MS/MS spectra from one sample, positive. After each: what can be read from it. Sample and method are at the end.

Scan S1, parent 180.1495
106.064=6 [C7H8N+]
121.075=65 [C7H9N2+]
122.083=91 [C7H10N2+•]
123.088=10
133.075=31
134.077=6
135.090=11
139.086=7
140.067=6
147.090=7
149.104=7
163.122=100 [C10H15N2+]
164.070=6
164.126=14
What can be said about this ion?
Ion C10H18N3+, likely [M+H]+ of C10H17N3; structure open. Eluted at 125 s.

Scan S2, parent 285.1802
121.076=9 [C7H9N2+]
123.091=11 [C7H11N2+]
124.099=9
137.108=11 [C8H13N2+]
139.085=7 [C7H11N2O+]
163.122=31 [C10H15N2+]
180.104=12
181.133=75 [C10H17N2O+]
182.136=10
199.144=16 [C10H19N2O2+]
209.127=13 [C11H17N2O2+]
249.158=12 [C14H21N2O2+]
267.170=41 [C14H23N2O3+]
285.180=100 [precursor]
Which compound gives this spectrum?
Ion formula C14H25N2O4+; adduct and structure open. Eluted at 126 s.

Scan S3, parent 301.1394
148.074=43 [C9H10NO+]
162.091=33 [C10H12NO+]
166.086=43 [C9H12NO2+]
174.091=49 [C11H12NO+]
176.105=34
192.100=47 [C11H14NO2+]
194.080=59 [C10H12NO3+]
202.085=36 [C12H12NO2+]
204.101=46 [C12H14NO2+]
206.080=100 [C11H12NO3+]
209.090=36
210.077=83 [C10H12NO4+]
220.097=52 [C12H14NO3+]
266.100=32 [C13H16NO5+]
Which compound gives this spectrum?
Ion formula C13H21N2O6+; adduct and structure open. Eluted at 147 s.

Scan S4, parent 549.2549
89.106=6 [C4H13N2+]
163.038=89 [C9H7O3+]
164.042=13
196.098=4
221.093=4
222.076=11 [C11H12NO4+]
234.112=28 [C13H16NO3+]
239.102=13 [C11H15N2O4+]
246.078=6
251.139=100 [C13H19N2O3+]
252.141=17
264.087=16 [C13H14NO5+]
265.089=5
299.124=8 [C13H19N2O6+]
Identity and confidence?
Ion C26H37N4O9+, likely [M+H]+ of C26H36N4O9; structure open. Eluted at 150 s.

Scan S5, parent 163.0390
77.041=13
83.063=12
89.039=100 [C7H5+]
90.039=9
95.060=8
98.969=8
100.959=9
107.059=26
117.034=35 [C8H5O+]
119.061=12
127.035=9
131.062=8
135.047=19
135.088=16
Identity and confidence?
Ion formula C9H7O3+; adduct and structure open. May be an in-source fragment. Eluted at 180 s.

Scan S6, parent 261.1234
115.057=16
118.064=58 [C8H8N+]
119.066=16
132.080=31 [C9H10N+]
143.072=26 [C10H9N+•]
144.077=49
146.060=100 [C9H8NO+]
158.081=26 [C7H12NO3+]
170.059=18 [C11H8NO+]
175.085=25 [C10H11N2O+]
176.081=26
188.068=43
197.108=23 [C13H13N2+]
205.094=15
Which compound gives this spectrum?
Ion C14H17N2O3+, likely [M+H]+ of C14H16N2O3; structure open. Eluted at 192 s.
Possible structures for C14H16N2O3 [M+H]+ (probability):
3-(1H-indol-3-yl)-2-(propanoylamino)propanoic acid, CCC(=O)NC(Cc1c[nH]c2ccccc12)C(=O)O (in silico): 7%
3-(1H-indol-3-yl)-2-(2-oxopropylamino)propanoic acid, CC(=O)CNC(Cc1c[nH]c2ccccc12)C(=O)O: 5%
not listed: 88%

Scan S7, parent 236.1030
107.061=63 [C6H7N2+]
108.067=12
109.076=30 [C6H9N2+]
125.071=33 [C6H9N2O+]
135.092=14 [C8H11N2+]
145.075=10 [C9H9N2+]
146.060=21 [C9H8NO+]
148.076=9 [C9H10NO+]
162.102=57 [C9H12N3+]
163.103=14
176.094=8
190.098=100 [C10H12N3O+]
191.083=16 [C10H11N2O2+]
236.101=40 [precursor]
What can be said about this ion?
Ion formula C11H14N3O3+; adduct and structure open. Eluted at 194 s.

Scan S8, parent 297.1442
133.078=31
137.106=25 [C8H13N2+]
147.091=33 [C9H11N2+]
148.097=23 [C6H14NO3+]
175.087=35 [C10H11N2O+]
177.139=28 [C11H17N2+]
195.149=80 [C11H19N2O+]
207.112=34 [C11H15N2O2+]
213.160=40 [C11H21N2O2+]
215.115=27
233.127=60 [C13H17N2O2+]
261.123=48 [C14H17N2O3+]
279.133=100 [C14H19N2O4+]
280.140=24 [C14H20N2O4+•]
Annotation?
Ion formula probably C14H21N2O5+. Eluted at 218 s.

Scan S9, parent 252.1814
121.075=7 [C7H9N2+]
133.074=17
134.084=8
147.091=17 [C9H11N2+]
149.107=9 [C9H13N2+]
151.086=7 [C8H11N2O+]
152.068=7
161.107=9 [C10H13N2+]
162.114=12 [C10H14N2+•]
163.122=23 [C10H15N2+]
175.123=56 [C11H15N2+]
193.133=100 [C11H17N2O+]
194.136=7
218.128=13
What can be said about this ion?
Ion C12H22N5O+, likely [M+H]+ of C12H21N5O; structure open. Eluted at 219 s.

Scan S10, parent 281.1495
109.076=13 [C6H9N2+]
135.091=12 [C8H11N2+]
138.054=24 [C7H8NO2+]
159.091=11 [C10H11N2+]
163.049=19 [C8H7N2O2+]
175.121=20
177.102=41 [C10H13N2O+]
189.102=11 [C11H13N2O+]
193.169=15 [C12H21N2+]
195.113=100 [C10H15N2O2+]
224.092=12 [C11H14NO4+]
263.138=12 [C14H19N2O3+]
279.170=13
281.148=81 [precursor]
Which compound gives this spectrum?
Ion C14H21N2O4+, likely [M+H]+ of C14H20N2O4; structure open. Eluted at 220 s.

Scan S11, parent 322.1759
98.059=29 [C5H8NO+]
134.095=28
145.029=43 [C9H5O2+]
146.095=100 [C10H12N+]
147.098=15
163.048=17
174.091=97 [C11H12NO+]
177.054=43 [C10H9O3+]
191.116=28 [C11H15N2O+]
219.111=16 [C12H15N2O2+]
259.145=21 [C15H19N2O2+]
304.165=16 [C16H22N3O3+]
305.151=36 [C16H21N2O4+]
322.174=30 [precursor]
What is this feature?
Ion C16H24N3O4+, likely [M+H]+ of C16H23N3O4; structure open. Eluted at 246 s.

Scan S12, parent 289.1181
144.080=8 [C10H10N+]
146.060=8 [C9H8NO+]
156.081=19 [C11H10N+]
167.073=11 [C12H9N+•]
168.081=30 [C12H10N+]
170.096=100 [C12H12N+]
171.099=14
180.080=31 [C13H10N+]
181.083=11
182.095=17 [C13H12N+]
202.086=7 [C12H12NO2+]
210.090=19 [C14H12NO+]
216.103=28 [C13H14NO2+]
226.085=9 [C14H12NO2+]
Best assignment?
Ion C15H17N2O4+, likely [M+H]+ of C15H16N2O4; structure open. Eluted at 251 s.
Possible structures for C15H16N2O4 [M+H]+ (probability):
O=C(O)CCC1NC(C(=O)O)Cc2c1[nH]c1ccccc21: 49%
O=C(O)CCC1(C(=O)O)NCCc2c1[nH]c1ccccc21: 9%
not listed: 42%

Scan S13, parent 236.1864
94.063=5
121.075=6 [C7H9N2+]
133.074=4
135.091=23 [C8H11N2+]
136.098=18 [C8H12N2+•]
146.071=4
147.090=5
148.086=8 [C8H10N3+]
160.085=5
162.113=6
177.138=100 [C11H17N2+]
178.141=14
216.112=18
217.116=7
What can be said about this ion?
Ion C12H22N5+, likely [M+H]+ of C12H21N5; structure open. Eluted at 256 s.

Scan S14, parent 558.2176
98.060=4 [C5H8NO+]
119.049=5 [C8H7O+]
147.043=100 [C9H7O2+]
148.047=10
173.059=4 [C11H9O2+]
182.081=7 [C9H12NO3+]
212.090=5 [C10H14NO4+]
230.103=22 [C10H16NO5+]
248.113=49 [C10H18NO6+]
249.114=7
266.123=12 [C10H20NO7+]
293.102=26 [C15H17O6+]
294.104=5
558.217=4 [precursor]
What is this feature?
Ion C25H36NO13+, likely [M+H]+ of C25H35NO13; structure open. Eluted at 265 s.

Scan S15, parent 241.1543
108.069=47 [C6H8N2+•]
120.066=29 [C4H10NO3+]
121.075=28
133.075=50
134.082=78
135.090=30
151.122=100 [C9H15N2+]
162.078=37 [C9H10N2O+•]
163.123=81 [C10H15N2+]
175.122=30 [C11H15N2+]
177.137=95 [C11H17N2+]
179.118=31 [C10H15N2O+]
205.134=97 [C12H17N2O+]
223.144=30 [C12H19N2O2+]
Identity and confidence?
Ion C12H21N2O3+, likely [M+H]+ of C12H20N2O3; structure open. Eluted at 273 s.

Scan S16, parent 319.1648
107.049=100 [C7H7O+]
122.085=40 [C7H10N2+•]
135.090=39 [C8H11N2+]
136.095=17
147.090=23 [C9H11N2+]
177.103=39 [C10H13N2O+]
178.102=17
195.112=33 [C10H15N2O2+]
229.133=68 [C14H17N2O+]
241.133=49 [C15H17N2O+]
257.127=19 [C15H17N2O2+]
283.143=52 [C17H19N2O2+]
301.155=50 [C17H21N2O3+]
319.166=92 [precursor]
What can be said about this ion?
Ion C17H23N2O4+, likely [M+H]+ of C17H22N2O4; structure open. Eluted at 283 s.

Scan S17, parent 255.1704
121.076=39 [C7H9N2+]
122.083=37 [C7H10N2+•]
123.089=27
134.082=31
135.091=34 [C8H11N2+]
147.092=48
148.099=63 [C9H12N2+•]
149.106=44 [C9H13N2+]
164.129=37 [C7H18NO3+]
165.138=75 [C10H17N2+]
177.139=88 [C11H17N2+]
191.154=80 [C12H19N2+]
219.149=100 [C13H19N2O+]
255.171=48 [precursor]
Identity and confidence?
Ion C13H23N2O3+, likely [M+H]+ of C13H22N2O3; structure open. Eluted at 289 s.

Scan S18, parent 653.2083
111.043=6 [C6H7O2+]
147.044=100 [C9H7O2+]
148.046=12
167.033=3
169.049=4
181.046=3
199.060=10 [C9H11O5+]
213.090=3
231.103=3
257.081=3
275.094=3
293.102=48 [C15H17O6+]
294.104=11
295.106=3
Which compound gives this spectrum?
Ion formula C30H37O16+; adduct and structure open. Eluted at 299 s.

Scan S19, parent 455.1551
95.052=8
95.085=7 [C7H11+]
107.056=6
111.042=9
111.080=11 [C7H11O+]
115.039=6 [C5H7O3+]
119.049=13 [C8H7O+]
147.044=100 [C9H7O2+]
148.047=10
195.113=7
213.090=5 [C14H13O2+]
293.101=21 [C15H17O6+]
310.162=6
329.178=6
What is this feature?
Ion formula C21H27O11+; adduct and structure open. Eluted at 299 s.

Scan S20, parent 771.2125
111.044=1
147.043=13 [C9H7O2+]
148.046=1
177.056=1
193.049=4 [C10H9O4+]
257.082=1
293.102=5 [C15H17O6+]
302.043=1
317.066=100 [C16H13O7+]
318.068=22
319.072=4
411.104=1
479.116=3
771.208=8 [precursor]
What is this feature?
Ion formula C37H39O18+; adduct and structure open. Eluted at 305 s.

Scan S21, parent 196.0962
82.066=15 [C5H8N+]
94.064=13 [C6H8N+]
95.066=10
106.064=10 [C7H8N+]
107.074=8
117.057=11 [C8H7N+•]
120.079=15
122.062=9
122.096=21 [C8H12N+]
132.080=36 [C9H10N+]
133.087=8
150.091=100 [C9H12NO+]
151.094=28
163.063=9
What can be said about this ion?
Ion C10H14NO3+, likely [M+H]+ of C10H13NO3; structure open. Eluted at 312 s.

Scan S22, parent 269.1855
121.073=48
123.089=27
135.089=52
147.091=31 [C9H11N2+]
148.101=39
149.112=29
178.144=35 [C8H20NO3+]
179.155=45 [C11H19N2+]
191.154=67 [C12H19N2+]
205.170=59 [C13H21N2+]
213.123=44 [C10H17N2O3+]
233.164=100 [C14H21N2O+]
251.178=34
269.185=87 [precursor]
Annotation?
Ion C14H25N2O3+, likely [M+H]+ of C14H24N2O3; structure open. Likely class: Diazines. Eluted at 318 s.

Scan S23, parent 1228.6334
109.097=12
127.119=15
147.065=17 [C6H11O4+]
213.163=11 [C16H21+]
271.211=13
293.116=17 [C19H17O3+]
397.311=18 [C27H41O2+]
415.320=63 [C27H43O3+]
416.326=26
417.318=11
869.487=100
870.493=47
871.489=36 [C41H75O19+]
872.490=11 [C40H74NO19+]
Best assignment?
Ion formula C57H98NO27+; adduct and structure open. Likely class: Steroids and steroid derivatives. Eluted at 325 s.

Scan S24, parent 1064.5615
129.052=19
147.063=10
253.198=13
271.201=14
275.112=10 [C12H19O7+]
293.130=12
415.319=15 [C27H43O3+]
852.513=15
867.473=100
868.472=34
869.475=25
870.493=10
1031.547=35
1032.535=23 [C50H82NO21+]
What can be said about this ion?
Ion formula C51H86NO22+; adduct and structure open. Likely class: Steroids and steroid derivatives. Eluted at 345 s.

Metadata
Organism or sample type: Solanum tuberosum
Mass spectrometer: maXis Impact
Preparation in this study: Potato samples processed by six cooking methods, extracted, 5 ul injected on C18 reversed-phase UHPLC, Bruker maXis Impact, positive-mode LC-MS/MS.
This injection: method: C18 reversed-phase, positive polarity, maXis Impact; treatment: Chips; strain: Purple Majesty; flesh color: Purple; material: potato tuber
Title: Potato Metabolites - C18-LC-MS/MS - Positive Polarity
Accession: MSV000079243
